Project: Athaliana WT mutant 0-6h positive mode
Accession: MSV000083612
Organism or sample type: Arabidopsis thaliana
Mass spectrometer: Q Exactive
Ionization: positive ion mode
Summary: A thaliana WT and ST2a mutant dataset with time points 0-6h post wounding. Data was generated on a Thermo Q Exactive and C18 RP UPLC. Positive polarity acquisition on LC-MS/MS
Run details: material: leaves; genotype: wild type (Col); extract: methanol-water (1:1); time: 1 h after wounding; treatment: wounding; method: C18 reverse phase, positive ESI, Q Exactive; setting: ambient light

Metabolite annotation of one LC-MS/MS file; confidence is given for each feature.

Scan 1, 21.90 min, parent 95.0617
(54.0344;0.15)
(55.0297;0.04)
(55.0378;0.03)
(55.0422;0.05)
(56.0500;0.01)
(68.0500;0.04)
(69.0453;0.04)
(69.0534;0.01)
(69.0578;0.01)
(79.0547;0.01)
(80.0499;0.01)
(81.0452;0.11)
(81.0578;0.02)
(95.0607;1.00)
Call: Fragments: 81.0452 C4H5N2+, 69.0453 C3H5N2+, 68.0500 C4H6N+, 56.0500 C3H6N+, 55.0297 C2H3N2+, 54.0344 C3H4N+. Composition C5H7N2+; not identified further. (p = 0.92)

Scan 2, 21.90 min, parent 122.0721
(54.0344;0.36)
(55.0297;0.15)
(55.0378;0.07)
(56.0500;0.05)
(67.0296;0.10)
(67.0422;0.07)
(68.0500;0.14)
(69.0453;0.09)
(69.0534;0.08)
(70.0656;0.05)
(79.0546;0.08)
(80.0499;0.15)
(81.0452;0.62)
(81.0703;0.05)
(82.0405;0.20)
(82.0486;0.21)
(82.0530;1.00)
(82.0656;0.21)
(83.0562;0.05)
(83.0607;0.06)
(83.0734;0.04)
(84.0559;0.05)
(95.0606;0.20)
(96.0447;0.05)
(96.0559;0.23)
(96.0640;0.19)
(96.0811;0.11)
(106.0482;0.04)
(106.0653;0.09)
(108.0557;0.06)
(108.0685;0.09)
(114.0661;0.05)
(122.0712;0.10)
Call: Fragments: 96.0559 C4H6N3+, 95.0606 C5H7N2+, 82.0656 C5H8N+, 82.0405 C3H4N3+, 81.0452 C4H5N2+, 54.0344 C3H4N+. Composition C6H8N3+; not identified further. (p = 0.92)

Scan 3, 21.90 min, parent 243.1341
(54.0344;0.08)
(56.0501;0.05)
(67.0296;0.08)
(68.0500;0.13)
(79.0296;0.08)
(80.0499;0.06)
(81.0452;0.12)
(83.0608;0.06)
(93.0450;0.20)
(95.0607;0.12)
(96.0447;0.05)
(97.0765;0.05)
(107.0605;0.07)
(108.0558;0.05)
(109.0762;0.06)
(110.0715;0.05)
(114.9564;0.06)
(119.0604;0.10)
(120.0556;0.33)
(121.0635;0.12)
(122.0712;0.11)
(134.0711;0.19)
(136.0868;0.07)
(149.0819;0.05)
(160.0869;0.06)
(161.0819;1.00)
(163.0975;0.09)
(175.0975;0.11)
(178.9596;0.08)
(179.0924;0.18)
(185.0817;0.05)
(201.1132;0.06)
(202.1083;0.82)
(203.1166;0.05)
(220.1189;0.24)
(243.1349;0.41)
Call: Composition C12H15N6+; not identified further. This ion alone may not settle the call. (p = 0.95)

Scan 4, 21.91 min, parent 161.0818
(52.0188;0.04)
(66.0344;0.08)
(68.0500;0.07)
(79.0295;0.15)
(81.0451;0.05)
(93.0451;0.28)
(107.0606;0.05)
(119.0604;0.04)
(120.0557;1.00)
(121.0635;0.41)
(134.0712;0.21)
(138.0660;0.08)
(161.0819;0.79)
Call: Fragment formulas: 134.0712 C7H8N3+, 120.0557 C6H6N3+, 93.0451 C5H5N2+. Composition C8H9N4+; not identified further. (p = 1.00)

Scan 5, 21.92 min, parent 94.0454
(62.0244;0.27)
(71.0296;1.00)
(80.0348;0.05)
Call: Not annotated.

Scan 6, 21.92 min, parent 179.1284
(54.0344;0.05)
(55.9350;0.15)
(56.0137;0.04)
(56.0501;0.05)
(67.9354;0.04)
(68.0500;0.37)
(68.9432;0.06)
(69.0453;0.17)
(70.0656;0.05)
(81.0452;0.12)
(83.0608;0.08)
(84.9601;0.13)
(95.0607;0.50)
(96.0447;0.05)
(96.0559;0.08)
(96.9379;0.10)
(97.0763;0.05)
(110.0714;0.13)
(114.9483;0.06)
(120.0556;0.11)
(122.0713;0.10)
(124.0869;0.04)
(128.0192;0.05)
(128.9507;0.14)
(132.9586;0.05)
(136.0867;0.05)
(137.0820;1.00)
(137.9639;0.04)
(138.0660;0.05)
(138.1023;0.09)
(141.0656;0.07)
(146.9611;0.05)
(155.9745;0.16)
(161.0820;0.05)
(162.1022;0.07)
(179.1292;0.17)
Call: Fragments: 137.0820 C6H9N4+, 95.0607 C5H7N2+. Composition C9H15N4+; not identified further. (p = 0.98)

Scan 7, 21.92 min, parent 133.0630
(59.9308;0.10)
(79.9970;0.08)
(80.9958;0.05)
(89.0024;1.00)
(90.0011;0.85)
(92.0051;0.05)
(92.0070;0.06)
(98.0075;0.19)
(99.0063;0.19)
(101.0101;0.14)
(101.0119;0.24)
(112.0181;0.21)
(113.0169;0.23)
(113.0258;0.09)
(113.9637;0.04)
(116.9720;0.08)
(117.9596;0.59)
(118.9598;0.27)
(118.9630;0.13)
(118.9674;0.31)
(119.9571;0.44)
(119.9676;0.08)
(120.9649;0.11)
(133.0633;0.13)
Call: Unassigned.

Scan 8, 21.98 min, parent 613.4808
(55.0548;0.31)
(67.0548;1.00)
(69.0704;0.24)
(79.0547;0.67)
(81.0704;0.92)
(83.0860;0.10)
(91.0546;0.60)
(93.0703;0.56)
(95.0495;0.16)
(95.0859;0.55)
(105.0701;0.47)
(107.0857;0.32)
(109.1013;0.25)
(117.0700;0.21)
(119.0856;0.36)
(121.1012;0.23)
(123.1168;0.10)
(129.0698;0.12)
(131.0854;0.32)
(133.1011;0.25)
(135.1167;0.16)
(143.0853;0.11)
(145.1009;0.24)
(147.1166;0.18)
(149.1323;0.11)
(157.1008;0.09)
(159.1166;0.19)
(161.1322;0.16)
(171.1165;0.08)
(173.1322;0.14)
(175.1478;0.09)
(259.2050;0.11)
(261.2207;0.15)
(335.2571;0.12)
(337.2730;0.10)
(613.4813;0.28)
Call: Fragments: 95.0859 C7H11+, 93.0703 C7H9+, 91.0546 C7H7+, 81.0704 C6H9+, 79.0547 C6H7+, 67.0548 C5H7+. Composition C39H65O5+; not identified further. Class: Glycerolipids. (p = 1.00)

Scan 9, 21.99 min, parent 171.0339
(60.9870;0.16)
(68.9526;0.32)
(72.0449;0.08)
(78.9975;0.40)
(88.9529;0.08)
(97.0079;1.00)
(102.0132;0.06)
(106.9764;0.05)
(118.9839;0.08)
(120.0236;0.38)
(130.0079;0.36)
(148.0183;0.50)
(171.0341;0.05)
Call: Not annotated.

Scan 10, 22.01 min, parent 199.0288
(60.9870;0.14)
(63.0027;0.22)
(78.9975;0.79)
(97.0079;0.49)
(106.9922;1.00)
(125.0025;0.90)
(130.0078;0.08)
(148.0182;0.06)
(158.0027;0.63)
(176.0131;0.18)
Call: Unknown.

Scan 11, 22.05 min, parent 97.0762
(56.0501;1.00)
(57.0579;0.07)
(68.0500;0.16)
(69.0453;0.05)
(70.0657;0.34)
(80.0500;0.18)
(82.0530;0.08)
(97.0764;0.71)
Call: Assigned ions: 80.0500 C5H6N+, 70.0657 C4H8N+, 68.0500 C4H6N+, 56.0501 C3H6N+. Composition C5H9N2+; not identified further. (p = 1.00)

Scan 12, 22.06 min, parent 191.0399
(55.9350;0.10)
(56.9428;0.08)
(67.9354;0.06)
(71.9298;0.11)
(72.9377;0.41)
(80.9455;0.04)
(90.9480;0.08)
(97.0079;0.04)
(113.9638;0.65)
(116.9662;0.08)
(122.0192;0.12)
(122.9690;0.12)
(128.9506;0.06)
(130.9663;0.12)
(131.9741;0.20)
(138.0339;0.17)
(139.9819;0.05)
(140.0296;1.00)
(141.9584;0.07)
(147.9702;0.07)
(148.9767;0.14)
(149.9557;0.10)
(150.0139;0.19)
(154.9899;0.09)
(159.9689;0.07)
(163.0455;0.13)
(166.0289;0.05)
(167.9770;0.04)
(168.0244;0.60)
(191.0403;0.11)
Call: Unknown.

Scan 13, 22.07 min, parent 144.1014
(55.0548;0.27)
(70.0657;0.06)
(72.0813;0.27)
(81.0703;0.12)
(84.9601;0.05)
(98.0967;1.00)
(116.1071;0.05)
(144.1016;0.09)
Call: Composition C7H14NO2+; not identified further. (p = 1.00)

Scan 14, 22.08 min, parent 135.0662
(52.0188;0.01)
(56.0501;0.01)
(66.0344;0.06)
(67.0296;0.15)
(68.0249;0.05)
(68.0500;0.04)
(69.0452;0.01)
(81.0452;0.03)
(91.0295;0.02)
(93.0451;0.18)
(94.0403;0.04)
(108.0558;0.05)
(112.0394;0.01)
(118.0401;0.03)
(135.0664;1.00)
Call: Likely formula C6H6N4 ([M+H]+, ion C6H7N4+). (p = 0.99).
Candidates for C6H6N4 [M+H]+, with the chance of each: (4-methylpyrimidin-2-yl)cyanamide, Cc1ccnc(NC#N)n1 (13%); 2,5-dimethylimidazo[4,5-d]imidazole, CC1=NC2=NC(C)=NC2=N1 (4%); something else (83%)

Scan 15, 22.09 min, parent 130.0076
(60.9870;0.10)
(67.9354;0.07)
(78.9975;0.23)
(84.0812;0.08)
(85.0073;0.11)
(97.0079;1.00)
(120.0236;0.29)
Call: Unassigned.

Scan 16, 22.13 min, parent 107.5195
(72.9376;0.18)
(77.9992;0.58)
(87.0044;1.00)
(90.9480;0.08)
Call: No confident match or formula.

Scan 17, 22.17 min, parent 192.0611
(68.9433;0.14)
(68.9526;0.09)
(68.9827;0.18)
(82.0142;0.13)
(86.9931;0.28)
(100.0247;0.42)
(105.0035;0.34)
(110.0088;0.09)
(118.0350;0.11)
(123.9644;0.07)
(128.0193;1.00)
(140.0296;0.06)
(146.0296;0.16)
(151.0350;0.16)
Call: No annotation.

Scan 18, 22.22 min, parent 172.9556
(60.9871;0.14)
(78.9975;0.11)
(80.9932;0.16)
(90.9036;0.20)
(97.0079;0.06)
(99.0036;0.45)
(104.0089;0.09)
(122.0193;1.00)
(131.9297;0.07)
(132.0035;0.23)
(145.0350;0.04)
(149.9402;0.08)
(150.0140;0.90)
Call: No confident match or formula.
